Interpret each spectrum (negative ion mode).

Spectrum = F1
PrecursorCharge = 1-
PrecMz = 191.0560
108.022 = 54 C6H4O2-• | 109.029 = 81 C6H5O2- (loss of CH6O4) | 111.009 = 100 C5H3O3- (loss of C2H8O3) |
111.046 = 19 C6H7O2- (loss of CH4O4) | 127.039 = 51 C6H7O3- (loss of CH2O2 + H2O) | 171.029 = 27 |
184.896 = 12 | 191.057 = 43 C7H11O6- precursor
ID: Tentative composition C7H11O6-. Estimated probability 0.55. RT = 0.9 min Energy setting: 30.

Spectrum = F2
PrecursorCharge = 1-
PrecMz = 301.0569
107.012 = 8 | 123.006 = 8 | 124.016 = 29 C6H4O3-• |
125.024 = 66 C6H5O3- | 149.996 = 87 | 168.006 = 100 C7H4O5-•
ID: Likely formula C12H14O9 ([M-H]-, ion C12H13O9-). Estimated probability 0.99. RT = 1.2 min Energy setting: 30.

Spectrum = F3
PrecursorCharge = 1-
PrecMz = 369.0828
109.029 = 17 C6H5O2- | 117.020 = 4 | 127.041 = 13 C6H7O3- |
129.019 = 23 | 134.038 = 9 | 135.045 = 57 C8H7O2- |
179.036 = 26 C9H7O4- | 189.040 = 22 C7H9O6- | 207.051 = 100 C7H11O7- |
207.775 = 3
ID: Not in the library, but it fragments like Chlorogenic Acid (O=C(C=Cc1ccc(O)c(O)c1)OC1CC(O)(C(=O)O)CC(O)C1O) offset by +15.9949 = +O. (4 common, 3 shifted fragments) Ion C16H17O10-, neutral C16H18O10. The link is tentative. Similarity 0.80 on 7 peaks. RT = 1.5 min Energy setting: 30.

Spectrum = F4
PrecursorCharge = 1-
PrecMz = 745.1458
191.056 = 11 C7H11O6- | 353.090 = 15 C13H21O9S- | 375.070 = 79 |
391.044 = 100 | 392.152 = 6 | 571.081 = 8 C16H27O20S-
ID: Formula only (level 4): ion C22H37N2O24S-; adduct uncertain. RT = 1.5 min Energy setting: 30.

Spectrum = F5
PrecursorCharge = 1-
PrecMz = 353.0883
107.050 = 2 C7H7O- | 111.045 = 2 C6H7O2- | 127.040 = 2 C6H7O3- |
133.029 = 1 C8H5O2- | 134.037 = 9 | 135.045 = 81 C8H7O2- |
155.034 = 2 C7H7O4- | 161.024 = 4 C9H5O3- | 171.030 = 1 C7H7O5- |
173.045 = 4 C7H9O5- | 179.035 = 33 C9H7O4- caffeate | 191.056 = 100 C7H11O6- quinate
ID: Neutral formula C16H18O9 ([M-H]-); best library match Chlorogenic Acid, SMILES O=C(C=Cc1ccc(O)c(O)c1)OC1CC(O)(C(=O)O)CC(O)C1O. Class: Organic oxygen compounds > Organooxygen compounds. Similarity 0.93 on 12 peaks. RT = 1.6 min Energy setting: 30.

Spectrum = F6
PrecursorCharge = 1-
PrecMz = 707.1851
179.034 = 33 C9H7O4- | 191.055 = 49 C7H11O6- | 353.089 = 100 C16H17O9- |
707.192 = 10
ID: The ion is C32H35O18-. Estimated probability 1.00. RT = 1.6 min Energy setting: 30.

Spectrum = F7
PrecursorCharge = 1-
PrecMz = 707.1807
179.034 = 49 C9H7O4- | 191.057 = 70 C7H11O6- | 353.088 = 100 C16H17O9- |
660.095 = 8
ID: The ion is C32H35O18-. Estimated probability 1.00. RT = 1.7 min Energy setting: 30.

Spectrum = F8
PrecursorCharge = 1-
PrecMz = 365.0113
109.029 = 75 C6H5O2- | 119.049 = 68 C8H7O- | 120.997 = 86 C3H5O3S- |
153.020 = 100 | 166.963 = 15 C3FO7- | 210.993 = 64 C5H3F2NO6-•
ID: Ion C8H11F2N2O10S-; neutral C8H12F2N2O10S, RDBE 3; structure open. RT = 1.7 min Energy setting: 30.

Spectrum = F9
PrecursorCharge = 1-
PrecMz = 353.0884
107.051 = 2 C7H7O- | 108.022 = 4 | 127.040 = 4 C6H7O3- |
133.030 = 2 | 134.036 = 8 | 135.045 = 100 C8H7O2- |
152.010 = 3 | 161.023 = 6 C9H5O3- | 173.046 = 4 C7H9O5- |
179.035 = 39 C9H7O4- caffeate | 191.056 = 97 C7H11O6- quinate | 285.060 = 2
ID: Neutral formula C16H18O9 ([M-H]-); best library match Chlorogenic Acid, SMILES O=C(C=Cc1ccc(O)c(O)c1)OC1CC(O)(C(=O)O)CC(O)C1O. Belongs to Organic oxygen compounds > Organooxygen compounds. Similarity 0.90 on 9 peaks. RT = 1.7 min Energy setting: 30.

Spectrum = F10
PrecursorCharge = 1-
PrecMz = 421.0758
135.044 = 28 | 157.027 = 20 C8H6NaO2- | 173.045 = 50 C7H9O5- |
179.035 = 77 C9H7O4- | 201.017 = 100 C9H6NaO4- | 375.072 = 21
ID: The ion is C17H18NaO11-. Likely class: Organooxygen compounds. Another ion of the same compound would help confirm this. Estimated probability 0.96. RT = 2.1 min Energy setting: 30.

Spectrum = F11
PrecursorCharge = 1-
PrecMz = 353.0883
109.029 = 2 | 111.008 = 2 | 111.044 = 6 |
127.039 = 3 | 134.038 = 5 | 135.045 = 100 C8H7O2- |
137.024 = 4 C7H5O3- | 155.034 = 4 C7H7O4- | 161.023 = 2 |
173.046 = 52 C7H9O5- | 179.035 = 38 C9H7O4- | 191.056 = 53 C7H11O6-
ID: The ion is C16H17O9-. Likely class: Organooxygen compounds. Estimated probability 1.00. RT = 2.1 min Energy setting: 30.

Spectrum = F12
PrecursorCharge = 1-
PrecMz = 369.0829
101.023 = 2 | 108.021 = 1 | 109.029 = 4 |
127.040 = 3 | 129.019 = 5 C5H5O4- | 135.044 = 2 |
147.029 = 1 | 189.039 = 2 | 191.056 = 1 |
207.051 = 100 C7H11O7-
ID: Likely formula C16H18O10 ([M-H]-, ion C16H17O10-). Estimated probability 1.00. RT = 2.2 min Energy setting: 30.
Candidates for C16H18O10 [M-H]-, with the chance of each: O=C(C=Cc1ccc(O)c(O)c1)OC1CC(O)(C(=O)O)C(O)C(O)C1O: 13%; O=C(C=Cc1ccc(O)c(O)c1)OC1C(O)C(O)CC(O)(C(=O)O)C1O (in silico): 6%; other: 81%

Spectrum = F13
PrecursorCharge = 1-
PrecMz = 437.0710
135.047 = 10 | 173.047 = 14 | 179.035 = 31 C9H7O4- |
201.016 = 41 C9H6NaO4- | 207.052 = 27 C7H11O7- | 391.065 = 100 C16H16NaO10- (loss of CH2O2)
ID: The ion is C17H18NaO12-. Another ion of the same compound would help confirm this. Estimated probability 0.98. RT = 2.2 min Energy setting: 30.

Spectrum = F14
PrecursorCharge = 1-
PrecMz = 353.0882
109.029 = 5 C6H5O2- | 111.045 = 8 C6H7O2- | 119.049 = 6 |
134.036 = 6 | 135.045 = 100 C8H7O2- | 173.045 = 48 C7H9O5- |
179.034 = 44 C9H7O4- | 191.055 = 58 C7H11O6-
ID: The ion is C16H17O9-. Likely class: Cinnamic acids and derivatives. Estimated probability 1.00. RT = 2.4 min Energy setting: 30.

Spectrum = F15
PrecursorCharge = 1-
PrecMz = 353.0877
107.052 = 17 | 135.045 = 100 C8H7O2- | 173.045 = 30 C7H9O5- |
191.056 = 74 C7H11O6-
ID: [M-H]- of C16H18O9: Chlorogenic Acid, O=C(C=Cc1ccc(O)c(O)c1)OC1CC(O)(C(=O)O)CC(O)C1O, or an isomer much like it. Estimated probability 0.94. RT = 2.6 min Energy setting: 30.
Candidates for C16H18O9 [M-H]-, with the chance of each: Chlorogenic Acid, O=C(C=Cc1ccc(O)c(O)c1)OC1CC(O)(C(=O)O)CC(O)C1O: 46%; Cryptochlorogenic acid, O=C(C=Cc1ccc(O)c(O)c1)OC1C(O)CC(O)(C(=O)O)CC1O: 12%; other: 42%

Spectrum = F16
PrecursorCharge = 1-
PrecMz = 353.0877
135.044 = 44 C8H7O2- | 173.044 = 44 C7H9O5- | 179.034 = 29 C9H7O4- |
191.055 = 100 C7H11O6-
ID: The ion is C16H17O9-. Likely class: Cinnamic acids and derivatives. Estimated probability 1.00. RT = 2.8 min Energy setting: 30.

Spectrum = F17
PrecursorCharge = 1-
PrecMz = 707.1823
173.045 = 50 C7H9O5- | 179.034 = 21 C9H7O4- | 191.056 = 100 C7H11O6- |
353.089 = 92 C16H17O9-
ID: The ion is C32H35O18-. Likely class: Organooxygen compounds. Estimated probability 0.99. RT = 2.9 min Energy setting: 30.

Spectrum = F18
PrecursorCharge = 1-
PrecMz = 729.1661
179.035 = 4 | 191.054 = 5 C5H12NaO6- | 201.016 = 6 C9H6NaO4- |
353.091 = 4 | 375.070 = 100 | 729.168 = 3 C32H34NaO18- precursor
ID: The ion is C32H34NaO18-. Another ion of the same compound would help confirm this. Estimated probability 0.98. RT = 2.9 min Energy setting: 30.

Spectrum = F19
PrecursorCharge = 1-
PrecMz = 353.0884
109.029 = 1 C6H5O2- | 111.045 = 3 C6H7O2- | 127.039 = 4 C6H7O3- |
133.029 = 1 C8H5O2- | 134.037 = 2 | 135.045 = 30 C8H7O2- |
137.024 = 2 | 155.035 = 1 | 161.024 = 3 C9H5O3- |
171.029 = 1 C7H7O5- | 173.045 = 17 C7H9O5- | 179.035 = 10 |
191.056 = 100 C7H11O6-
ID: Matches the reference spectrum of Chlorogenic Acid. Formula C16H18O9, ion [M-H]-, structure c1c(C=CC(=O)OC2CC(O)(C(=O)O)CC(O)C2O)ccc(O)c1O. The spectrum does not separate it from Cryptochlorogenic acid (O=C(C=Cc1ccc(O)c(O)c1)OC1C(O)CC(O)(C(=O)O)CC1O). Compound class: Organic oxygen compounds / Organooxygen compounds. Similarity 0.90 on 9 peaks. RT = 3.0 min Energy setting: 30.

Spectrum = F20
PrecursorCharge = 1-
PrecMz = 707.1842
135.045 = 6 C8H7O2- | 155.034 = 2 | 161.024 = 1 |
173.045 = 68 C7H9O5- | 179.035 = 46 C9H7O4- | 191.056 = 100 C7H11O6- |
353.088 = 99 C16H17O9-
ID: The ion is C32H35O18-. Estimated probability 1.00. RT = 3.1 min Energy setting: 30.

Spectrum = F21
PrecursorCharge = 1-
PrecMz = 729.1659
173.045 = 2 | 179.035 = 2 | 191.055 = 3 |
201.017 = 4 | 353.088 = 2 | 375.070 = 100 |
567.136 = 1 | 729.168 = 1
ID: The ion is C32H34NaO18-. Another ion of the same compound would help confirm this. Estimated probability 0.98. RT = 3.1 min Energy setting: 30.

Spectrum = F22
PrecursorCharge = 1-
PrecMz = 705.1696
173.045 = 100 C7H9O5- | 179.037 = 19 | 191.056 = 26 C7H11O6- |
215.056 = 47 C9H11O6- | 351.071 = 93 C16H15O9- | 378.755 = 8
ID: The ion is C32H33O18-. Likely class: Organooxygen compounds. Estimated probability 0.98. RT = 3.1 min Energy setting: 30.

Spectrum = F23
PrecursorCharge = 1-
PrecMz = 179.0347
106.042 = 5 | 107.049 = 10 C7H7O- (loss of C2O3) | 108.021 = 5 |
109.029 = 3 C6H5O2- (loss of C3H2O2) | 117.034 = 8 C8H5O- (loss of CH2O3) | 133.029 = 3 C8H5O2- (loss of CH2O2) |
134.006 = 1 | 134.037 = 100 C8H6O2-• | 135.045 = 85 C8H7O2- (loss of CO2)
ID: [M-H]- of Caffeic acid (C9H8O4); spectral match. O=C(O)C=Cc1ccc(O)c(O)c1. Belongs to Phenylpropanoids and polyketides / Cinnamic acids and derivatives. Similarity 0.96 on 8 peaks. RT = 3.2 min Energy setting: 30.

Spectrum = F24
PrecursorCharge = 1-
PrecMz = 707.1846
135.045 = 6 C8H7O2- | 137.024 = 1 | 155.035 = 2 |
161.024 = 1 | 173.045 = 75 C7H9O5- | 179.035 = 51 C9H7O4- |
191.056 = 84 C7H11O6- | 353.088 = 100 C16H17O9-
ID: The ion is C32H35O18-. Estimated probability 1.00. RT = 3.2 min Energy setting: 30.

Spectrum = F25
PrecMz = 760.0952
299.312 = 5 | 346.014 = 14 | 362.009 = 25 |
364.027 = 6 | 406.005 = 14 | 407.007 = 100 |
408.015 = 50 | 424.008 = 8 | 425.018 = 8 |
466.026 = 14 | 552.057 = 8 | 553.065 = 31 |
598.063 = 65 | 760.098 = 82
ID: Unassigned. RT = 3.3 min Energy setting: 30.

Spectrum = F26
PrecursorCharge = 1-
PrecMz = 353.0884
109.029 = 1 | 111.045 = 4 | 127.040 = 4 |
133.029 = 1 | 134.037 = 3 | 135.045 = 43 C8H7O2- |
137.024 = 3 | 155.035 = 2 C7H7O4- | 161.024 = 4 C9H5O3- |
171.029 = 2 | 173.045 = 23 C7H9O5- | 179.035 = 15 C9H7O4- |
191.056 = 100 C7H11O6-
ID: Neutral formula C16H18O9 ([M-H]-); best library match Chlorogenic Acid, SMILES C1(O)C(O)CC(O)(C(=O)O)CC1OC(=O)C=Cc1ccc(O)c(O)c1. Ambiguous: Cryptochlorogenic acid (O=C(C=Cc1ccc(O)c(O)c1)OC1C(O)CC(O)(C(=O)O)CC1O) fits too. Compound class: Organooxygen compounds. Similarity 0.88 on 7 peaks. RT = 3.3 min Energy setting: 30.

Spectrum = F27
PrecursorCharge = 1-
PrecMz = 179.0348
107.049 = 16 | 109.028 = 5 | 117.034 = 9 C8H5O- (loss of CH2O3) |
133.028 = 4 | 134.037 = 100 C8H6O2-• | 135.045 = 100 C8H7O2- (loss of CO2)
ID: The ion is C9H7O4-. May be an in-source fragment. Estimated probability 0.91. RT = 3.3 min Energy setting: 30.

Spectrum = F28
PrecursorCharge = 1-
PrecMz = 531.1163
191.056 = 90 C7H11O6- | 229.014 = 45 | 267.066 = 21 C16H11O4- |
277.051 = 27 C17H9O4- | 295.061 = 50 C17H11O5- | 339.051 = 100 C18H11O7-
ID: Likely formula C25H24O13 ([M-H]-, ion C25H23O13-). Estimated probability 0.99. RT = 3.3 min Energy setting: 30.
Candidates for C25H24O13 [M-H]-, with the chance of each: O=C(O)CC1OCC(O)C(O)C1OC(=O)C1=Cc2cc(O)c(O)cc2C(c2ccc(O)c(O)c2)C1C(=O)O: 50%; other: 50%

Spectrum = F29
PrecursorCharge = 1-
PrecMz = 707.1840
135.046 = 6 C8H7O2- | 155.034 = 3 | 173.045 = 68 C7H9O5- |
179.035 = 48 C9H7O4- | 191.056 = 82 C7H11O6- | 352.974 = 1 |
353.088 = 100 C16H17O9-
ID: The ion is C32H35O18-. Estimated probability 1.00. RT = 3.4 min Energy setting: 30.

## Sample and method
Species: Ipomoea batatas
Instrument: Shimadzu LCMS-9030
This injection: method: reversed-phase C18, negative mode, Shimadzu LCMS-9030 qTOF; material: leaves; extract: 80% methanol; strain: Atacama; sample source: leaves Biological Replication
Data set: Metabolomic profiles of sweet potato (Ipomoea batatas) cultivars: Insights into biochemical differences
